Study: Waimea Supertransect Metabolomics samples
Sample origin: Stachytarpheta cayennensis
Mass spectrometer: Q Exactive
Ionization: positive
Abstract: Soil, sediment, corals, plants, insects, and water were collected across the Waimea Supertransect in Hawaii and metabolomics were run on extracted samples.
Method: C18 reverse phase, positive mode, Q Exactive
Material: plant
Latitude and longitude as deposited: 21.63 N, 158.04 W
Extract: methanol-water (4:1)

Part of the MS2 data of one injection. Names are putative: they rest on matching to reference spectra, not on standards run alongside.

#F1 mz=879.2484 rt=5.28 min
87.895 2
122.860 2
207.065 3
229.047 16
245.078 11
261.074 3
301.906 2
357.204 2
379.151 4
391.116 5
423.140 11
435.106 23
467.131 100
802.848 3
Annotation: Not annotated.

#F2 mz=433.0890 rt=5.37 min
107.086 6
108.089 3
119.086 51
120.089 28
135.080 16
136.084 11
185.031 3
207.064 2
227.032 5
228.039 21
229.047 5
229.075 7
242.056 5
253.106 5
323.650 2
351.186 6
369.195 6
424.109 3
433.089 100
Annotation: Ion C22H18NaO8+, likely [M+Na]+ of C22H18O8; structure open.
Peak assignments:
- 107.086 C8H11+
- 119.086 C9H11+
- 135.080 C9H11O+
- 227.032 C11H8NaO4+
- 228.039 C11H9NaO4+•
- 229.047 C11H10NaO4+
- 433.089 precursor

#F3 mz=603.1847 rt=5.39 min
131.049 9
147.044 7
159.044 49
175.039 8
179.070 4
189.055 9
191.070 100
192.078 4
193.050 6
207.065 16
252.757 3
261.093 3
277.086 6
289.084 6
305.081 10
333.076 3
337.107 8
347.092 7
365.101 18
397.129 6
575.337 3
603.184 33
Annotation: No annotation.

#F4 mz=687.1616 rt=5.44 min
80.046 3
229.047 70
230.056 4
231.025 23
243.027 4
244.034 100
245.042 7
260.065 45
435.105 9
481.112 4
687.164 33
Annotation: No confident match or formula.

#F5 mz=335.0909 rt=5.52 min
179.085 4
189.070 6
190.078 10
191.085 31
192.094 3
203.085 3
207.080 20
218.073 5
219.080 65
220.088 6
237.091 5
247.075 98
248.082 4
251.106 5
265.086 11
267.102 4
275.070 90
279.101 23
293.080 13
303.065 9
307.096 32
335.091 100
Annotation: Ion formula C20H15O5+; adduct and structure open.
Peak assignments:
- 179.085 C14H11+ loss of C6H4O5
- 189.070 C15H9+ loss of C5H6O5
- 191.085 C15H11+ loss of C5H4O5
- 207.080 C15H11O+ loss of C5H4O4
- 219.080 C16H11O+ loss of C4H4O4
- 237.091 C16H13O2+ loss of C4H2O3
- 247.075 C17H11O2+ loss of C3H4O3
- 265.086 C17H13O3+ loss of C3H2O2
- 275.070 C18H11O3+ loss of C2H4O2
- 293.080 C18H13O4+ loss of C2H2O
- 303.065 C19H11O4+ loss of CH4O
- 335.091 precursor

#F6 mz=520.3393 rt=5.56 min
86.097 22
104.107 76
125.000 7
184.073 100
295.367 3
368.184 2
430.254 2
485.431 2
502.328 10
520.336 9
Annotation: Fragments are those of a lysophosphatidylcholine. Mass fits LPC 18:2, C26H50NO7P, as [M+H]+.
Peak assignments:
- 86.097 C5H12N+
- 104.107 C5H14NO+
- 125.000 C2H6O4P+
- 184.073 C5H15NO4P+
- 520.336 precursor

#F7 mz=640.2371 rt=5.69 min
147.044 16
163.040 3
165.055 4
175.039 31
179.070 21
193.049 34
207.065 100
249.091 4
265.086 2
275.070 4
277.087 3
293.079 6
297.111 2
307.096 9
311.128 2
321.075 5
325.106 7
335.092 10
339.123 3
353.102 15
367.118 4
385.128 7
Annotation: Unknown.

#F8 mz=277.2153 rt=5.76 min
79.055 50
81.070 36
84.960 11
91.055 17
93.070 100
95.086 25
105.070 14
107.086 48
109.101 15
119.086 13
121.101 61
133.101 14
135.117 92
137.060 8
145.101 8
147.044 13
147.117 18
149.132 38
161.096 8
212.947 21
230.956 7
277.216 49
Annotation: Ion formula C18H29O2+; adduct and structure open.
Peak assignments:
- 79.055 C6H7+ loss of C12H22O2
- 81.070 C6H9+ loss of C12H20O2
- 91.055 C7H7+ loss of C11H22O2
- 93.070 C7H9+ loss of C11H20O2
- 95.086 C7H11+ loss of C11H18O2
- 105.070 C8H9+ loss of C10H20O2
- 107.086 C8H11+ loss of C10H18O2
- 109.101 C8H13+ loss of C10H16O2
- 119.086 C9H11+ loss of C9H18O2
- 121.101 C9H13+ loss of C9H16O2
- 133.101 C10H13+ loss of C8H16O2
- 135.117 C10H15+ loss of C8H14O2
- 137.060 C8H9O2+ loss of C10H20
- 145.101 C11H13+ loss of C7H16O2
- 147.117 C11H15+ loss of C7H14O2
- 149.132 C11H17+ loss of C7H12O2
- 161.096 C11H13O+ loss of C7H16O
- 277.216 precursor

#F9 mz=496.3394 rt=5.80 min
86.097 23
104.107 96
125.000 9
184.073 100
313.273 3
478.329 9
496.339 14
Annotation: lysophosphatidylcholine; LPC 16:0; C24H50NO7P; [M+H]+.
Peak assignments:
- 86.097 C5H12N+
- 104.107 C5H14NO+
- 125.000 C2H6O4P+
- 184.073 C5H15NO4P+
- 478.329 C24H49NO6P+ loss of H2O
- 496.339 precursor

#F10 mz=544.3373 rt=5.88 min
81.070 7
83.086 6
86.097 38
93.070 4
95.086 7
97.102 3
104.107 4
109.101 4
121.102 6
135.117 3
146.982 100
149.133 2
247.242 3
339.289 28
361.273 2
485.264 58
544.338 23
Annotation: Ion C26H52NNaO7P+, likely [M+Na]+ of C26H52NO7P; structure open. Likely class: Glycerophospholipids.
Peak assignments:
- 81.070 C6H9+
- 83.086 C6H11+
- 86.097 C5H12N+
- 95.086 C7H11+
- 104.107 C5H14NO+
- 109.101 C8H13+
- 121.102 C9H13+
- 146.982 C2H5NaO4P+
- 339.289 C21H39O3+
- 485.264 C23H43NaO7P+ loss of C3H9N
- 544.338 precursor

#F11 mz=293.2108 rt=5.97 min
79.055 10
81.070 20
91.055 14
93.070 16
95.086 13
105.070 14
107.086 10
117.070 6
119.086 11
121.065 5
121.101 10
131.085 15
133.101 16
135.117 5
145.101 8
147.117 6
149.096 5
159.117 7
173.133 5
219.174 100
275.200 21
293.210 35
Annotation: Ion formula C18H29O3+; adduct and structure open.
Peak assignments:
- 79.055 C6H7+
- 81.070 C6H9+
- 91.055 C7H7+
- 93.070 C7H9+
- 95.086 C7H11+ loss of C11H18O3
- 105.070 C8H9+ loss of C10H20O3
- 107.086 C8H11+ loss of C10H18O3
- 117.070 C9H9+ loss of C9H20O3
- 119.086 C9H11+ loss of C9H18O3
- 121.065 C8H9O+ loss of C10H20O2
- 121.101 C9H13+ loss of C9H16O3
- 131.085 C10H11+ loss of C8H18O3
- 133.101 C10H13+ loss of C8H16O3
- 135.117 C10H15+ loss of C8H14O3
- 145.101 C11H13+ loss of C7H16O3
- 147.117 C11H15+ loss of C7H14O3
- 149.096 C10H13O+ loss of C8H16O2
- 159.117 C12H15+ loss of C6H14O3
- 173.133 C13H17+ loss of C5H12O3
- 219.174 C15H23O+ loss of C3H6O2
- 275.200 C18H27O2+ loss of H2O
- 293.210 precursor

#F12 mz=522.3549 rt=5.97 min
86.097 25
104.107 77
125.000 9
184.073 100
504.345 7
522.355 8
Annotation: Level 3: LPC 18:1 | C26H52NO7P | [M+H]+. The chain is known only by its carbons and double bonds.
Peak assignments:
- 86.097 C5H12N+
- 104.107 C5H14NO+
- 125.000 C2H6O4P+
- 184.073 C5H15NO4P+
- 504.345 C26H51NO6P+ loss of H2O
- 522.355 precursor

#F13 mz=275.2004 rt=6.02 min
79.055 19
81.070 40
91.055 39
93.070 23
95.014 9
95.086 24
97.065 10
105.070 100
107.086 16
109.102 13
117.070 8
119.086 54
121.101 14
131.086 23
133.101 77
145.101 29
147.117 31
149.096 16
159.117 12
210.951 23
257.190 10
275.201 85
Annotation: Ion formula C18H27O2+; adduct and structure open. Likely class: Fatty Acyls.
Peak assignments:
- 79.055 C6H7+ loss of C12H20O2
- 81.070 C6H9+ loss of C12H18O2
- 91.055 C7H7+ loss of C11H20O2
- 93.070 C7H9+ loss of C11H18O2
- 95.014 C5H3O2+ loss of C13H24
- 95.086 C7H11+ loss of C11H16O2
- 97.065 C6H9O+ loss of C12H18O
- 105.070 C8H9+ loss of C10H18O2
- 107.086 C8H11+ loss of C10H16O2
- 109.102 C8H13+ loss of C10H14O2
- 117.070 C9H9+ loss of C9H18O2
- 119.086 C9H11+ loss of C9H16O2
- 121.101 C9H13+ loss of C9H14O2
- 131.086 C10H11+ loss of C8H16O2
- 133.101 C10H13+ loss of C8H14O2
- 145.101 C11H13+ loss of C7H14O2
- 147.117 C11H15+ loss of C7H12O2
- 149.096 C10H13O+ loss of C8H14O
- 159.117 C12H15+ loss of C6H12O2
- 257.190 C18H25O+ loss of H2O
- 275.201 precursor

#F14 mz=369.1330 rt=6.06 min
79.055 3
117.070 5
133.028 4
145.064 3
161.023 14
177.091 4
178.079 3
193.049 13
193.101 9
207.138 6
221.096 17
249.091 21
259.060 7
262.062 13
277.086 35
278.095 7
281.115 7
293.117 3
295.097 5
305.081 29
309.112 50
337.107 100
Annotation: Ion formula C21H21O6+; adduct and structure open.
Peak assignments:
- 117.070 C9H9+
- 161.023 C9H5O3+
- 177.091 C11H13O2+ loss of C10H8O4
- 193.049 C10H9O4+ loss of C11H12O2
- 193.101 C15H13+ loss of C6H8O6
- 221.096 C16H13O+ loss of C5H8O5
- 249.091 C17H13O2+ loss of C4H8O4
- 259.060 C14H11O5+ loss of C7H10O
- 277.086 C18H13O3+ loss of C3H8O3
- 295.097 C18H15O4+ loss of C3H6O2
- 305.081 C19H13O4+ loss of C2H8O2
- 337.107 C20H17O5+ loss of CH4O

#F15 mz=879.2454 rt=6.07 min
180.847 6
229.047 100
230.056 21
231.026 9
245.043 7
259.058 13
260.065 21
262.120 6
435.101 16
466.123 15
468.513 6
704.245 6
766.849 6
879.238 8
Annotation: No annotation.

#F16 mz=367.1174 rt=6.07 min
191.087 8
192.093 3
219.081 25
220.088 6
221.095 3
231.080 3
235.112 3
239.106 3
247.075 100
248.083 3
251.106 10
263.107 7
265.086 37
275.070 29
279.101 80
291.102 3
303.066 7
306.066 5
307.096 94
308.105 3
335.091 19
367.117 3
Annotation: Ion formula C21H19O6+; adduct and structure open.
Peak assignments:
- 191.087 C15H11+ loss of C6H8O6
- 219.081 C16H11O+ loss of C5H8O5
- 247.075 C17H11O2+ loss of C4H8O4
- 251.106 C17H15O2+ loss of C4H4O4
- 263.107 C18H15O2+ loss of C3H4O4
- 265.086 C17H13O3+ loss of C4H6O3
- 275.070 C18H11O3+ loss of C3H8O3
- 279.101 C18H15O3+ loss of C3H4O3
- 303.066 C19H11O4+ loss of C2H8O2
- 307.096 C19H15O4+ loss of C2H4O2
- 335.091 C20H15O5+ loss of CH4O
- 367.117 precursor

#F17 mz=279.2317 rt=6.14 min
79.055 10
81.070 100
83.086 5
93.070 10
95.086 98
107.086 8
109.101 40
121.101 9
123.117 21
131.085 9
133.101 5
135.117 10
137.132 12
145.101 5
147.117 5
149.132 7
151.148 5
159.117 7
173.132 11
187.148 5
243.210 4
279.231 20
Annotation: [M+H]+ of FA 18:3, C18H30O2; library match, given at the level the spectrum supports. Double-bond position and branching are not determined. Belongs to fatty acid.
Peak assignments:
- 79.055 C6H7+
- 81.070 C6H9+ loss of C12H22O2
- 83.086 C6H11+ loss of C12H20O2
- 93.070 C7H9+ loss of C11H22O2
- 95.086 C7H11+ loss of C11H20O2
- 107.086 C8H11+ loss of C10H20O2
- 109.101 C8H13+ loss of C10H18O2
- 121.101 C9H13+ loss of C9H18O2
- 123.117 C9H15+ loss of C9H16O2
- 131.085 C10H11+ loss of C8H20O2
- 133.101 C10H13+ loss of C8H18O2
- 135.117 C10H15+ loss of C8H16O2
- 137.132 C10H17+ loss of C8H14O2
- 145.101 C11H13+ loss of C7H18O2
- 147.117 C11H15+ loss of C7H16O2
- 149.132 C11H17+ loss of C7H14O2
- 151.148 C11H19+ loss of C7H12O2
- 243.210 C18H27+ loss of 2 H2O
- 279.231 precursor

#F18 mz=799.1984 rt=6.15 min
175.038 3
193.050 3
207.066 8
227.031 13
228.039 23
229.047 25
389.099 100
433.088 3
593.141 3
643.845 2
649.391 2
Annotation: Unknown.

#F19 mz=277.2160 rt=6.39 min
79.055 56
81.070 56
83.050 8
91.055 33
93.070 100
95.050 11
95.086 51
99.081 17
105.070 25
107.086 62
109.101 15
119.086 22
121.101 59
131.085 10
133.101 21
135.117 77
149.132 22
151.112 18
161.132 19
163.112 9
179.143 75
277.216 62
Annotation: Ion formula C18H29O2+; adduct and structure open.
Peak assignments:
- 79.055 C6H7+ loss of C12H22O2
- 81.070 C6H9+ loss of C12H20O2
- 83.050 C5H7O+ loss of C13H22O
- 91.055 C7H7+ loss of C11H22O2
- 93.070 C7H9+ loss of C11H20O2
- 95.050 C6H7O+ loss of C12H22O
- 95.086 C7H11+ loss of C11H18O2
- 99.081 C6H11O+ loss of C12H18O
- 105.070 C8H9+ loss of C10H20O2
- 107.086 C8H11+ loss of C10H18O2
- 109.101 C8H13+ loss of C10H16O2
- 119.086 C9H11+ loss of C9H18O2
- 121.101 C9H13+ loss of C9H16O2
- 131.085 C10H11+ loss of C8H18O2
- 133.101 C10H13+ loss of C8H16O2
- 135.117 C10H15+ loss of C8H14O2
- 149.132 C11H17+ loss of C7H12O2
- 151.112 C10H15O+ loss of C8H14O
- 161.132 C12H17+ loss of C6H12O2
- 163.112 C11H15O+ loss of C7H14O
- 179.143 C12H19O+ loss of C6H10O
- 277.216 precursor

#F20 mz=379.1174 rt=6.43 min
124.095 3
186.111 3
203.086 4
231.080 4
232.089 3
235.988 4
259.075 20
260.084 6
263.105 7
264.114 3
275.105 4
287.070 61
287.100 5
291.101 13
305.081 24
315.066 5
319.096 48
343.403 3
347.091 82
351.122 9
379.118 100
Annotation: Ion formula C22H19O6+; adduct and structure open.
Peak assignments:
- 203.086 C16H11+ loss of C6H8O6
- 305.081 C19H13O4+ loss of C3H6O2
- 315.066 C20H11O4+ loss of C2H8O2
- 319.096 C20H15O4+ loss of C2H4O2
- 347.091 C21H15O5+ loss of CH4O
- 379.118 precursor

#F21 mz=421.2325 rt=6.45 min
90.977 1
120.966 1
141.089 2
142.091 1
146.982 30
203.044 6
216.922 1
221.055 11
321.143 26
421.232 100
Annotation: Ion C18H39NaO7P+, likely [M+Na]+ of C18H39O7P; structure open. Likely class: Organic phosphoric acids and derivatives.
Peak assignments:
- 141.089 C6H14NaO2+
- 146.982 C2H5NaO4P+
- 203.044 C6H13NaO4P+
- 221.055 C6H15NaO5P+
- 421.232 precursor
Chance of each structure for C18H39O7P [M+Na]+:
- Tri(butoxyethyl)phosphate, CCCCOCCOP(=O)(OCCOCCCC)OCCOCCCC (17%)
- not listed (83%)

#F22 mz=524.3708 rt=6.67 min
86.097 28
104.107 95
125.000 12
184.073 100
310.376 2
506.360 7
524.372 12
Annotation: LPC 18:0, C26H54NO7P, [M+H]+; lysophosphatidylcholine by its class-specific fragments.
Peak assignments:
- 86.097 C5H12N+
- 104.107 C5H14NO+
- 125.000 C2H6O4P+
- 184.073 C5H15NO4P+
- 524.372 precursor

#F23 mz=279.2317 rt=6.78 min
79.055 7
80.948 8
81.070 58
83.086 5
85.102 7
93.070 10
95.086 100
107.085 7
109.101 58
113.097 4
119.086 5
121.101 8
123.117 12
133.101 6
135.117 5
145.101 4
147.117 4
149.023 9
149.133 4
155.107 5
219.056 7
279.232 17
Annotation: Ion formula C18H31O2+; adduct and structure open. Likely class: Fatty Acyls.
Peak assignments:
- 79.055 C6H7+
- 81.070 C6H9+ loss of C12H22O2
- 83.086 C6H11+ loss of C12H20O2
- 85.102 C6H13+ loss of C12H18O2
- 93.070 C7H9+ loss of C11H22O2
- 95.086 C7H11+ loss of C11H20O2
- 107.085 C8H11+ loss of C10H20O2
- 109.101 C8H13+ loss of C10H18O2
- 119.086 C9H11+ loss of C9H20O2
- 121.101 C9H13+ loss of C9H18O2
- 123.117 C9H15+ loss of C9H16O2
- 133.101 C10H13+ loss of C8H18O2
- 135.117 C10H15+ loss of C8H16O2
- 145.101 C11H13+ loss of C7H18O2
- 147.117 C11H15+ loss of C7H16O2
- 149.133 C11H17+ loss of C7H14O2
- 155.107 C9H15O2+ loss of C9H16
- 279.232 precursor

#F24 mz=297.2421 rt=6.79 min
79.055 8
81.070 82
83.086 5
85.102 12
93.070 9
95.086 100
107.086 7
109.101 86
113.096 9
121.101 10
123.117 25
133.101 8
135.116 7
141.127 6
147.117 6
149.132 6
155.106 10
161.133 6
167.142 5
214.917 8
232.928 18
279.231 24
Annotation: Ion formula C18H33O3+; adduct and structure open.
Peak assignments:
- 79.055 C6H7+
- 81.070 C6H9+
- 83.086 C6H11+
- 85.102 C6H13+
- 93.070 C7H9+
- 95.086 C7H11+
- 107.086 C8H11+ loss of C10H22O3
- 109.101 C8H13+ loss of C10H20O3
- 113.096 C7H13O+ loss of C11H20O2
- 121.101 C9H13+ loss of C9H20O3
- 123.117 C9H15+ loss of C9H18O3
- 133.101 C10H13+ loss of C8H20O3
- 135.116 C10H15+ loss of C8H18O3
- 141.127 C9H17O+ loss of C9H16O2
- 147.117 C11H15+ loss of C7H18O3
- 149.132 C11H17+ loss of C7H16O3
- 155.106 C9H15O2+ loss of C9H18O
- 161.133 C12H17+ loss of C6H16O3
- 167.142 C11H19O+ loss of C7H14O2

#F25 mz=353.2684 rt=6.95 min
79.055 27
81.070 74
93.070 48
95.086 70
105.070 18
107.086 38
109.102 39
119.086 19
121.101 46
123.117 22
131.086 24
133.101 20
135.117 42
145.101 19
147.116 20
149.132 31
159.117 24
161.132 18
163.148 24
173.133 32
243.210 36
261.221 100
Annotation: Lipid MG 18:3 (C21H36O4, [M+H]+); chains and positions are not fixed.
Peak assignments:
- 79.055 C6H7+
- 81.070 C6H9+
- 93.070 C7H9+
- 95.086 C7H11+
- 105.070 C8H9+
- 107.086 C8H11+
- 109.102 C8H13+
- 119.086 C9H11+
- 121.101 C9H13+
- 123.117 C9H15+
- 131.086 C10H11+
- 133.101 C10H13+
- 135.117 C10H15+
- 145.101 C11H13+
- 147.116 C11H15+
- 149.132 C11H17+
- 159.117 C12H15+ loss of C9H22O4
- 161.132 C12H17+ loss of C9H20O4
- 163.148 C12H19+ loss of C9H18O4
- 173.133 C13H17+ loss of C8H20O4
- 243.210 C18H27+ loss of C3H10O4
- 261.221 C18H29O+ loss of C3H8O3
